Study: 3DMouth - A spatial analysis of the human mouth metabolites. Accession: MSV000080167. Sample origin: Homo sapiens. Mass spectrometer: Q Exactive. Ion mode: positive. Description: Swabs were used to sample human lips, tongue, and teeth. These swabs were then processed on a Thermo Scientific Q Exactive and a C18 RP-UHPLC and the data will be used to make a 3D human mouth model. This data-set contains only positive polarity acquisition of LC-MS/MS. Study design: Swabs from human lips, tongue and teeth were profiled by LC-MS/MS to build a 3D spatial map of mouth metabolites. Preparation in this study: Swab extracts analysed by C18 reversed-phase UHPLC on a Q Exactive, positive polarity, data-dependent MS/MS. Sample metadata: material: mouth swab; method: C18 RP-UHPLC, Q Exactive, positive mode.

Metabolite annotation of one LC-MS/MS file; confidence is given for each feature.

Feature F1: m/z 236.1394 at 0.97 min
88.076,1.00 = C4H10NO+; 149.071,0.33 = C8H9N2O+; 213.922,0.16; 236.140,0.09 = C12H18N3O2+ (precursor); 155.070,0.05; 150.075,0.05; 89.080,0.05; 201.926,0.04
C12H18N3O2+; most likely C12H17N3O2 as [M+H]+. No structure assigned. Confidence 0.96.
Candidates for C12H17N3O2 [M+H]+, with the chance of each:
0.23 N-(3-amino-4-methylphenyl)morpholine-4-carboxamide, Cc1ccc(NC(=O)N2CCOCC2)cc1N
0.05 N-(5-amino-2-methylphenyl)morpholine-4-carboxamide, Cc1ccc(N)cc1NC(=O)N1CCOCC1
0.72 other

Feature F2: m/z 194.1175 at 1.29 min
194.117,1.00 = C11H16NO2+ (precursor); 135.044,0.51 = C8H7O2+; 172.952,0.14; 89.061,0.11; 188.924,0.11; 177.105,0.10; 177.066,0.09; 190.963,0.08; 170.973,0.05; 136.049,0.05; 107.049,0.03 = C7H7O+; 109.960,0.03; 133.088,0.03; 142.980,0.03; 154.944,0.03; 141.972,0.02; 170.917,0.02
The ion is C11H16NO2+. Confidence 0.98.

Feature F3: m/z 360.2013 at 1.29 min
102.092,1.00 = C5H12NO+; 360.201,0.51 = C17H30NO7+ (precursor); 123.117,0.21 = C9H15+; 85.030,0.06 = C4H5O2+; 118.087,0.06 = C5H12NO2+; 140.069,0.05 = C7H10NO2+; 103.096,0.05
C17H30NO7+; most likely C17H29NO7 as [M+H]+. No structure assigned. Confidence 0.90.
Candidates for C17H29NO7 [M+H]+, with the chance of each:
0.13 CC1(C)CC(OC(=O)CC(CC(=O)O)C(=O)O)CC(C)(C)N1CCO (in silico)
0.87 other

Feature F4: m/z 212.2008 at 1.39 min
212.201,1.00 = C13H26NO+ (precursor); 130.124,0.09 = C7H16NO+; 88.076,0.05 = C4H10NO+; 81.070,0.04 = C6H9+; 114.128,0.04 = C7H16N+; 112.112,0.03 = C7H14N+; 83.086,0.03 = C6H11+; 188.927,0.01; 201.925,0.01; 193.933,0.01; 183.914,0.01
C13H26NO+; most likely C13H25NO as [M+H]+. No structure assigned. Confidence 0.98.
Candidates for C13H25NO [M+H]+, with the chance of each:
0.15 N-cyclohexyl-N,4-dimethylpentanamide, CC(C)CCC(=O)N(C)C1CCCCC1
0.85 other

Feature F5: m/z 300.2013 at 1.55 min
89.060,1.00 = C4H9O2+ from *CCOCCO; 133.086,0.67; 283.175,0.53 = C12H27O7+; 177.112,0.22; 284.183,0.09; 151.088,0.06; 195.126,0.05; 134.091,0.04; 239.153,0.04
C12H26O7, seen as [M+NH4]+; assigned to Hexaethylene glycol, OCCOCCOCCOCCOCCOCCO. Class: Organooxygen compounds. Confidence 0.94.
Candidates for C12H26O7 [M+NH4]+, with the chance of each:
0.94 Hexaethylene glycol, OCCOCCOCCOCCOCCOCCO
0.06 other

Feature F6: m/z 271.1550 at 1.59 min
123.092,1.00 = C7H11N2+; 124.095,0.10; 271.155,0.08 = C15H19N4O+ (precursor); 149.071,0.06 = C8H9N2O+; 108.070,0.06; 106.065,0.04 = C7H8N+
C15H19N4O+; most likely C15H18N4O as [M+H]+. No structure assigned. Class: Benzene and substituted derivatives. Confidence 0.91.
Candidates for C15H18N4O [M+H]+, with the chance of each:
0.12 1,3-bis(5-amino-2-methylphenyl)urea, Cc1ccc(N)cc1NC(=O)Nc1cc(N)ccc1C
0.12 1,3-bis(3-amino-4-methylphenyl)urea, Cc1ccc(NC(=O)Nc2ccc(C)c(N)c2)cc1N
0.06 1,3-bis(3-amino-2-methylphenyl)urea, Cc1c(N)cccc1NC(=O)Nc1cccc(N)c1C
0.04 1-(3-amino-4-methylphenyl)-3-(5-amino-2-methylphenyl)urea, Cc1ccc(NC(=O)Nc2cc(N)ccc2C)cc1N
0.66 other

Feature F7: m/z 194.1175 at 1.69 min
194.117,1.00 = C11H16NO2+ (precursor); 135.044,0.53 = C8H7O2+; 138.066,0.17; 89.060,0.10; 172.952,0.09; 188.924,0.07; 136.047,0.06; 190.964,0.06; 170.976,0.05; 107.051,0.03 = C7H7O+; 114.129,0.03; 109.960,0.03; 149.073,0.03; 142.980,0.03; 177.069,0.03
The ion is C11H16NO2+. Confidence 0.99.

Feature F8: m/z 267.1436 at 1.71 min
89.060,1.00 = C4H9O2+; 133.086,0.52; 103.076,0.31 = C5H11O2+; 87.046,0.20 = C4H7O2+; 117.055,0.18 = C5H9O3+; 103.039,0.17 = C4H7O3+; 244.889,0.16; 239.152,0.15 = C10H23O6+; 95.087,0.05 = C7H11+; 99.045,0.04 = C5H7O2+; 216.893,0.04; 234.904,0.04; 109.103,0.04 = C8H13+
C11H23O7+; most likely C11H22O7 as [M+H]+. No structure assigned. Confidence 0.98.
Candidates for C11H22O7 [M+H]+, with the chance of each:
0.11 O=COCCOCCOCCOCCOCCO (in silico)
0.89 other

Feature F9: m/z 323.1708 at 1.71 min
217.107,1.00 = C10H17O5+; 173.081,0.64 = C8H13O4+; 155.072,0.51; 111.044,0.33 = C6H7O2+; 218.111,0.18; 129.056,0.12 = C6H9O3+; 199.099,0.11; 89.061,0.10 = C4H9O2+; 261.137,0.09 = C12H21O6+; 174.086,0.09
The ion is C14H27O8+. Class: Fatty Acyls. Confidence 0.98.

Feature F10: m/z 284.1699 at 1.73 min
89.060,1.00 = C4H9O2+; 239.149,0.74 = C10H23O6+; 133.086,0.73; 149.071,0.27; 103.076,0.25 = C5H11O2+; 267.144,0.15 = C11H23O7+; 103.039,0.14 = C4H7O3+; 253.164,0.13; 240.152,0.11; 207.116,0.11; 117.056,0.10 = C5H9O3+; 177.112,0.09 = C8H17O4+; 147.102,0.09 = C7H15O3+; 167.084,0.08; 87.045,0.06 = C4H7O2+; 151.099,0.06 = C6H15O4+; 134.091,0.06; 150.076,0.05; 90.064,0.05; 249.137,0.05 = C11H21O6+; 161.083,0.04
C11H26NO7+; most likely C11H22O7 as [M+NH4]+. No structure assigned. Confidence 1.00.
Candidates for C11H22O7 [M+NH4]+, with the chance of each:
0.18 O=COCCOCCOCCOCCOCCO (in silico)
0.82 other

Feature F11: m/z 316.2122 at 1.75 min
102.092,1.00 = C5H12NO+; 316.211,0.50 = C16H30NO5+ (precursor); 123.117,0.22 = C9H15+; 123.092,0.11; 103.096,0.06; 81.071,0.06 = C6H9+; 115.039,0.05 = C5H7O3+; 128.108,0.05 = C7H14NO+; 125.109,0.05; 167.118,0.04; 84.081,0.04 = C5H10N+; 124.095,0.04
C16H30NO5+; most likely C16H29NO5 as [M+H]+. No structure assigned. Class: Fatty Acyls. Confidence 0.92.
Candidates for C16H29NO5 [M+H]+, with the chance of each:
0.11 COC(=O)CCC(=O)OCCN1C(C)(C)CC(O)CC1(C)C
0.03 CC1(C)CC(OC(=O)CCCC(=O)O)CC(C)(C)N1CCO (in silico)
0.03 COC(=O)CCC(=O)OC1CC(C)(C)N(CCO)C(C)(C)C1 (in silico)
0.83 other

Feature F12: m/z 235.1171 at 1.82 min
173.081,1.00 = C8H13O4+; 155.070,0.62; 111.044,0.52 = C6H7O2+; 217.107,0.51 = C10H17O5+; 101.060,0.34 = C5H9O2+; 129.055,0.30 = C6H9O3+; 213.922,0.19; 83.050,0.14 = C5H7O+; 147.067,0.10 = C6H11O4+; 174.087,0.10; 89.060,0.09 = C4H9O2+; 218.114,0.09; 199.100,0.07 = C10H15O4+; 156.074,0.06; 163.028,0.06; 169.933,0.05; 112.049,0.04; 107.072,0.04 = C4H11O3+; 183.915,0.04
C10H19O6+; most likely C10H18O6 as [M+H]+. No structure assigned. Class: Hydroxy acids and derivatives. Confidence 0.98.
Candidates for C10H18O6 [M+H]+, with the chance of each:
0.52 6-[2-(2-hydroxyethoxy)ethoxy]-6-oxohexanoic acid, O=C(O)CCCCC(=O)OCCOCCO
0.18 bis(2-hydroxyethyl) hexanedioate, O=C(CCCCC(=O)OCCO)OCCO
0.30 other

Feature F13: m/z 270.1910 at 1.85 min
103.076,1.00 = C5H11O2+ from *CCOCCOC; 253.164,0.70 = C11H25O6+; 89.060,0.63 = C4H9O2+; 133.086,0.46; 147.101,0.30 = C7H15O3+ from *CCOCCOCCOC; 254.168,0.11; 177.112,0.10 = C8H17O4+; 104.079,0.06; 209.138,0.04 = C9H21O5+
C11H24O6, seen as [M+NH4]+; assigned to 2,5,8,11,14-Pentaoxahexadecan-16-ol, COCCOCCOCCOCCOCCO. Class: Organooxygen compounds. Confidence 0.95.
Candidates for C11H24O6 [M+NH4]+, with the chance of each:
0.95 2,5,8,11,14-Pentaoxahexadecan-16-ol, COCCOCCOCCOCCOCCO
0.05 other

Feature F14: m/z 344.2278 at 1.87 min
89.060,1.00 = C4H9O2+ from *CCOCCO; 133.086,0.72; 327.201,0.38 = C14H31O8+; 177.112,0.18 = C8H17O4+ from *CCOCCOCCOCCO; 328.205,0.08; 151.086,0.07; 134.091,0.06; 90.065,0.05
C14H30O8, seen as [M+NH4]+; assigned to heptaethylene glycol, OCCOCCOCCOCCOCCOCCOCCO. Class: Organooxygen compounds. Confidence 0.96.
Candidates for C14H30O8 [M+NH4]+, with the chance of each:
0.96 heptaethylene glycol, OCCOCCOCCOCCOCCOCCOCCO
0.04 other

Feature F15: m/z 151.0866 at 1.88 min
108.081,1.00 = C7H10N+; 151.087,0.75 = C8H11N2O+ (precursor); 134.060,0.34 = C8H8NO+; 93.058,0.14; 109.084,0.09; 106.065,0.08 = C7H8N+; 91.055,0.06 = C7H7+
C8H11N2O+; most likely C8H10N2O as [M+H]+. No structure assigned. Class: Benzene and substituted derivatives. Confidence 0.99.
Candidates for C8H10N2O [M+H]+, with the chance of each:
0.16 (4-methylphenyl)urea, Cc1ccc(NC(N)=O)cc1
0.05 (3-methylphenyl)urea, Cc1cccc(NC(N)=O)c1
0.05 (2-methylphenyl)urea, Cc1ccccc1NC(N)=O
0.74 other

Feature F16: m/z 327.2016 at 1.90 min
89.061,1.00 = C4H9O2+ from *CCOCCO; 133.088,0.61; 288.035,0.12; 229.158,0.12; 177.115,0.12; 99.046,0.12 = C5H7O2+; 88.041,0.08; 239.152,0.08 = C10H23O6+ from *OCCOCCOCCOCCOCCO; 87.045,0.08 = C4H7O2+; 149.072,0.05
C14H30O8, seen as [M+H]+; assigned to heptaethylene glycol, OCCOCCOCCOCCOCCOCCOCCO. Class: Organooxygen compounds. Confidence 0.96.
Candidates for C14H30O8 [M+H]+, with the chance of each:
0.96 heptaethylene glycol, OCCOCCOCCOCCOCCOCCOCCO
0.04 other

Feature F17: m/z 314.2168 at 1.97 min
103.076,1.00 = C5H11O2+; 89.060,0.65 = C4H9O2+; 133.086,0.44; 297.191,0.43 = C13H29O7+; 147.101,0.29 = C7H15O3+; 123.092,0.22; 177.112,0.10; 298.194,0.08; 104.079,0.06; 149.071,0.05
C13H32NO7+; most likely C13H28O7 as [M+NH4]+. No structure assigned. Class: Organooxygen compounds. Confidence 1.00.
Candidates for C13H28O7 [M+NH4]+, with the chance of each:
0.50 hexaethylene glycol monomethyl ether, COCCOCCOCCOCCOCCOCCO
0.50 other

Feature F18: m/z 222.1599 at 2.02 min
222.160,1.00 = C12H20N3O+ (precursor); 149.071,0.66 = C8H9N2O+; 100.076,0.65 = C5H10NO+; 75.100,0.38; 151.089,0.17 = C8H11N2O+; 155.977,0.15; 103.076,0.14; 200.975,0.11; 177.959,0.09; 89.061,0.08; 119.049,0.08 = C8H7O+; 121.078,0.08 = C7H9N2+; 178.122,0.07 = C11H16NO+; 150.076,0.05; 156.984,0.05; 124.078,0.04 = C7H10NO+; 101.080,0.04; 163.040,0.03
C12H20N3O+; most likely C12H19N3O as [M+H]+. No structure assigned. Class: Benzene and substituted derivatives. Confidence 0.98.
Candidates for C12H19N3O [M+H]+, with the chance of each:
0.12 3-(3-amino-4-methylphenyl)-1,1-diethylurea, CCN(CC)C(=O)Nc1ccc(C)c(N)c1
0.11 3-(3-amino-2-methylphenyl)-1,1-diethylurea, CCN(CC)C(=O)Nc1cccc(N)c1C
0.08 3-(5-amino-2-methylphenyl)-1,1-diethylurea, CCN(CC)C(=O)Nc1cc(N)ccc1C
0.69 other

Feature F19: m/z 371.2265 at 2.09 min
89.060,1.00 = C4H9O2+ from *CCOCCO; 133.086,0.66; 177.115,0.15 = C8H17O4+ from *CCOCCOCCOCCO; 87.045,0.10 = C4H7O2+; 99.046,0.10 = C5H7O2+; 134.090,0.05; 371.223,0.05
C16H34O9, seen as [M+H]+; assigned to Octaethylene glycol, OCCOCCOCCOCCOCCOCCOCCOCCO. Class: Organooxygen compounds. Confidence 0.91.
Candidates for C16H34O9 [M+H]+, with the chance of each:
0.91 Octaethylene glycol, OCCOCCOCCOCCOCCOCCOCCOCCO
0.09 other

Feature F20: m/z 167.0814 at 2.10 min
149.071,1.00 = C8H9N2O+; 167.081,0.74 = C8H11N2O2+ (precursor); 123.092,0.40 = C7H11N2+; 84.960,0.29; 106.065,0.29 = C7H8N+; 124.076,0.20 = C7H10NO+; 146.059,0.18; 116.966,0.15; 139.982,0.12; 150.074,0.10; 102.971,0.10; 163.028,0.07; 120.981,0.06; 121.076,0.06 = C7H9N2+; 108.069,0.05; 139.052,0.04 = C6H7N2O2+
C8H11N2O2+; most likely C8H10N2O2 as [M+H]+. No structure assigned. Confidence 0.96.

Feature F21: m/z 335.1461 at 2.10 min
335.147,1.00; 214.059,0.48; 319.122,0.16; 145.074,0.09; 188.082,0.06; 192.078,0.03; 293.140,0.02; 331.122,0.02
C13H28KO7+; most likely C13H28O7 as [M+K]+. No structure assigned. This ion alone may not settle the call. Confidence 0.91.

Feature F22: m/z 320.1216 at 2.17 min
320.121,1.00 = C13H19N3NaO5+ (precursor); 303.095,0.04 = C13H16N2NaO5+; 214.059,0.03 = C9H9N3NaO2+; 232.069,0.03 = C9H11N3NaO3+; 188.082,0.02; 205.136,0.02 = C12H17N2O+; 129.054,0.01; 304.104,0.01; 151.088,0.01 = C8H11N2O+; 277.121,0.01; 125.109,0.01 = C7H13N2+; 233.076,0.01
C13H19N3NaO5+; most likely C13H19N3O5 as [M+Na]+. No structure assigned. Class: Benzene and substituted derivatives. Confidence 0.94.
